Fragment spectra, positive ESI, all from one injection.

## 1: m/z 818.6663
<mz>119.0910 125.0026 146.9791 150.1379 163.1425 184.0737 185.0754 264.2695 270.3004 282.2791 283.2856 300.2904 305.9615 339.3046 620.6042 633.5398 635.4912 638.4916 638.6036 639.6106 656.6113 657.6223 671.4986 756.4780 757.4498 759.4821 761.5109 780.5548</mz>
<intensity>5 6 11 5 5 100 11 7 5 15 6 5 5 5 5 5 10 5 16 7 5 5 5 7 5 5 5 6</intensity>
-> No confident match or formula. Elutes at 6.2 min.

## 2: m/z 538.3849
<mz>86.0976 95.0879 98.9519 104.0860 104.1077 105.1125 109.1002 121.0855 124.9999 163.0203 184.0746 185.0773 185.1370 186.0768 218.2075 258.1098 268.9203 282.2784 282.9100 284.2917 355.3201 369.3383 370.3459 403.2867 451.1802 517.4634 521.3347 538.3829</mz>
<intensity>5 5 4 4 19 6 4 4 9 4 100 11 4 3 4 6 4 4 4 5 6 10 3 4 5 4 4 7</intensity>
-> [M+H]+ of LPC 19:0, C27H56NO7P (rule-based lipid annotation). Elutes at 4.7 min.
Fragment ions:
- m/z 104.1077 C5H14NO+
- m/z 121.0855 C5H13O3+
- m/z 124.9999 C2H6O4P+
- m/z 258.1098 C8H21NO6P+
- m/z 282.2784 C18H36NO+
- m/z 355.3201 C22H43O3+ loss of C5H14NO4P
- m/z 538.3829 C27H57NO7P+ (precursor)

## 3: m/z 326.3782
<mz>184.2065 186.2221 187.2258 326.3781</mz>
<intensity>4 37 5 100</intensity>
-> Didecyl-dimethylammonium, CCCCCCCCCC[N+](C)(C)CCCCCCCCCC or a close isomer (C22H48N, [M]+). Class: Organonitrogen compounds. Confidence 0.95. Elutes at 4.5 min.
Candidates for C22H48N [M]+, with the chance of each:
- 0.48 Didecyl-dimethylammonium, CCCCCCCCCC[N+](C)(C)CCCCCCCCCC
- 0.52 other
Fragment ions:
- m/z 184.2065 C12H26N+ loss of C10H22
- m/z 186.2221 C12H28N+ loss of C10H20
- m/z 326.3781 C22H48N+ (precursor)

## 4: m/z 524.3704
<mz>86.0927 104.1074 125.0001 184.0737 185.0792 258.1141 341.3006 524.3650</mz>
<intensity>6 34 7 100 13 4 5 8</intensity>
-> [M+H]+ of LPC 18:0, C26H54NO7P (rule-based lipid annotation). Elutes at 4.6 min.
Fragment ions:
- m/z 104.1074 C5H14NO+
- m/z 125.0001 C2H6O4P+
- m/z 184.0737 C5H15NO4P+

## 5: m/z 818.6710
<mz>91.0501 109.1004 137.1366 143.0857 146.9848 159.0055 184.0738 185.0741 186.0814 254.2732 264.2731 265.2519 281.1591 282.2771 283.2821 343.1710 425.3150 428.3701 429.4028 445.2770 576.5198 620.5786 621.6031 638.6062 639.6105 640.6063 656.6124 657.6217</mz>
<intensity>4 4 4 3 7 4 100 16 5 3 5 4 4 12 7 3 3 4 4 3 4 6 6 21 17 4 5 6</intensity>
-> No annotation. Elutes at 5.8 min.

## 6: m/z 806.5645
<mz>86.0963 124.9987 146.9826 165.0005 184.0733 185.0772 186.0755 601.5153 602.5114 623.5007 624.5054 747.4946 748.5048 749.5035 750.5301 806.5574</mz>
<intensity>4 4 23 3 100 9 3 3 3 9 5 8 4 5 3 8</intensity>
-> Ion C46H81NO8P+, likely [M+H]+ of C46H80NO8P; structure open. Class: Glycerophospholipids. Confidence 0.91. Elutes at 6.0 min.
Fragment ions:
- m/z 86.0963 C5H12N+
- m/z 184.0733 C5H15NO4P+
- m/z 747.4946 C43H72O8P+ loss of C3H9N

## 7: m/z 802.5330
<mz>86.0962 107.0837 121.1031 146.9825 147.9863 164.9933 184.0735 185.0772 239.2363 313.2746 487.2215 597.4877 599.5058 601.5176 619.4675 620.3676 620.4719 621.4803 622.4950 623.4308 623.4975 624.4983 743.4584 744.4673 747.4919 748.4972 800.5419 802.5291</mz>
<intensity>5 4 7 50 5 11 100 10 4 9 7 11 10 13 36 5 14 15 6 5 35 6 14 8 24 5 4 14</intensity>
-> Composition C44H78NNaO8P+; not identified further. Class: Glycerophospholipids. Confidence 0.94. Elutes at 6.2 min.
Fragment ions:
- m/z 86.0962 C5H12N+
- m/z 146.9825 C2H5NaO4P+
- m/z 164.9933 C2H7NaO5P+
- m/z 313.2746 C19H37O3+
- m/z 487.2215 C25H37NaO6P+
- m/z 620.3676 C32H56NNaO7P+ loss of C12H22O
- m/z 743.4584 C41H69NaO8P+ loss of C3H9N
- m/z 802.5291 C44H78NNaO8P+ (precursor)

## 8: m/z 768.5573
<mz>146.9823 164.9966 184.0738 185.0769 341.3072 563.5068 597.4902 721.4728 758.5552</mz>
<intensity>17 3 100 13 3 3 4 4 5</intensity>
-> Ion C43H79NO8P+, likely [M+H]+ of C43H78NO8P; structure open. Class: Glycerophospholipids. Confidence 0.93. Elutes at 6.0 min.
Fragment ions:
- m/z 184.0738 C5H15NO4P+

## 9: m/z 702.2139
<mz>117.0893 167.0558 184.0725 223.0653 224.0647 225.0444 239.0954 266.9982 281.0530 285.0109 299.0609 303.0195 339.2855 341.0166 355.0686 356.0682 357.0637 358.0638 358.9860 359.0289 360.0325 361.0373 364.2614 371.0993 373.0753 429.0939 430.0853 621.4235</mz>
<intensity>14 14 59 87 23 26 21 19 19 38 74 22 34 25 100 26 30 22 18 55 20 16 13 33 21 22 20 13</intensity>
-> No annotation. Elutes at 7.0 min.

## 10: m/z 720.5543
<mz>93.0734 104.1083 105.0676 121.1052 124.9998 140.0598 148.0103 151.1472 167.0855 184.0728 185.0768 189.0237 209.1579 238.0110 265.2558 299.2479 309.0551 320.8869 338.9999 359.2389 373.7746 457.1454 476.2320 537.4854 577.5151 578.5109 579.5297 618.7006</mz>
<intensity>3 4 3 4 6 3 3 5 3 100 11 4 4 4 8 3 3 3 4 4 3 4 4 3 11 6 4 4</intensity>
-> [M+H]+ of PC 31:0, C39H78NO8P (rule-based lipid annotation). Only the total of carbons and double bonds is known. Elutes at 5.1 min.
Fragment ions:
- m/z 124.9998 C2H6O4P+
- m/z 151.1472 C11H19+
- m/z 184.0728 C5H15NO4P+

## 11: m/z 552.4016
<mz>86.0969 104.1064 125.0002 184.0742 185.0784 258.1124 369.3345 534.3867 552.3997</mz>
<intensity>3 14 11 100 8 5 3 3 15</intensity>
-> [M+H]+ of LPC 20:0, C28H58NO7P (rule-based lipid annotation). Elutes at 4.6 min.
Fragment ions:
- m/z 104.1064 C5H14NO+
- m/z 125.0002 C2H6O4P+
- m/z 184.0742 C5H15NO4P+
- m/z 552.3997 C28H59NO7P+ (precursor)

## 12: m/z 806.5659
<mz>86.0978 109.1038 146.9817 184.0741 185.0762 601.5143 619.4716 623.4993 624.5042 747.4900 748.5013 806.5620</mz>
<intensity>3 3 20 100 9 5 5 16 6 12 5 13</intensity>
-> Ion C46H81NO8P+, likely [M+H]+ of C46H80NO8P; structure open. Class: Glycerophospholipids. Confidence 0.92. Elutes at 6.5 min.
Fragment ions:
- m/z 184.0741 C5H15NO4P+
- m/z 619.4716 C34H68O7P+ loss of C12H13NO
- m/z 623.4993 C34H72O7P+ loss of C12H9NO
- m/z 806.5620 C46H81NO8P+ (precursor)

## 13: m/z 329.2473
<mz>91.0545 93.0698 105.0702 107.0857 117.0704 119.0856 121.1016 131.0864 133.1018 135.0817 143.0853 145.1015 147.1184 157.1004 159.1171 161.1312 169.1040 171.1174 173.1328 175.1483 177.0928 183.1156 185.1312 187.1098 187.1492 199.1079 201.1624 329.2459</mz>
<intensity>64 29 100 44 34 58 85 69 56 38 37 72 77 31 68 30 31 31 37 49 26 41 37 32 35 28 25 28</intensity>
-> Composition C22H33O2+; not identified further. Confidence 1.00. Elutes at 5.4 min.
Fragment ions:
- m/z 91.0545 C7H7+
- m/z 93.0698 C7H9+
- m/z 105.0702 C8H9+
- m/z 107.0857 C8H11+
- m/z 117.0704 C9H9+
- m/z 119.0856 C9H11+
- m/z 121.1016 C9H13+
- m/z 131.0864 C10H11+ loss of C12H22O2
- m/z 133.1018 C10H13+ loss of C12H20O2
- m/z 143.0853 C11H11+ loss of C11H22O2
- m/z 145.1015 C11H13+ loss of C11H20O2
- m/z 157.1004 C12H13+ loss of C10H20O2
- m/z 159.1171 C12H15+ loss of C10H18O2
- m/z 171.1174 C13H15+ loss of C9H18O2
- m/z 173.1328 C13H17+ loss of C9H16O2
- m/z 175.1483 C13H19+ loss of C9H14O2
- m/z 187.1492 C14H19+ loss of C8H14O2
- m/z 329.2459 C22H33O2+ (precursor)

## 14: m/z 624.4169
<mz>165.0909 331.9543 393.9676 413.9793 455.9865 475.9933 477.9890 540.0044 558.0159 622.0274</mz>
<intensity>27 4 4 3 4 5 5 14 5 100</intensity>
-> Unassigned. Elutes at 4.8 min.

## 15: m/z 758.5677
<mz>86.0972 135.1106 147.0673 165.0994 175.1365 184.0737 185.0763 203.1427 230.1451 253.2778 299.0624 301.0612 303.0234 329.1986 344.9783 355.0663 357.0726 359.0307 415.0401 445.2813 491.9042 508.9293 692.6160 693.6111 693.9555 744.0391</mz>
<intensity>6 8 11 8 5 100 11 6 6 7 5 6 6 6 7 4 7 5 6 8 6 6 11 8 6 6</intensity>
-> Level 3: PC 34:2 | C42H80NO8P | [M+H]+. Elutes at 7.7 min.
Fragment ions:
- m/z 86.0972 C5H12N+
- m/z 147.0673 C9H9NO+•
- m/z 184.0737 C5H15NO4P+
- m/z 203.1427 C14H19O+

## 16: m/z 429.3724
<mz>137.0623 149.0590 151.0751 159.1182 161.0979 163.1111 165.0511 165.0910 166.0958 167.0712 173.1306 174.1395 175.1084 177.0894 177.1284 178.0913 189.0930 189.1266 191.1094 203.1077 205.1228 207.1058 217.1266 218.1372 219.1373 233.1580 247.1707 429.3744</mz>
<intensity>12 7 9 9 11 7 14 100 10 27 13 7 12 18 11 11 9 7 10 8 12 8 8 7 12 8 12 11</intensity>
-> Composition C29H49O2+; not identified further. Confidence 0.96. Elutes at 7.6 min.
Fragment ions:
- m/z 149.0590 C9H9O2+
- m/z 151.0751 C9H11O2+
- m/z 163.1111 C11H15O+
- m/z 165.0910 C10H13O2+
- m/z 177.1284 C12H17O+
- m/z 189.1266 C13H17O+
- m/z 203.1077 C13H15O2+
- m/z 205.1228 C13H17O2+
- m/z 219.1373 C14H19O2+
- m/z 247.1707 C16H23O2+ loss of C13H26
- m/z 429.3744 C29H49O2+ (precursor)

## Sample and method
Species: Mus musculus
Acquired on: impact
Genotype: ApoE knockout
Material: feces
Dataset: ApoE-Knockout Mice Hypoxia Antibiotics
Tags: Fecal, Mouse, Hypoxia
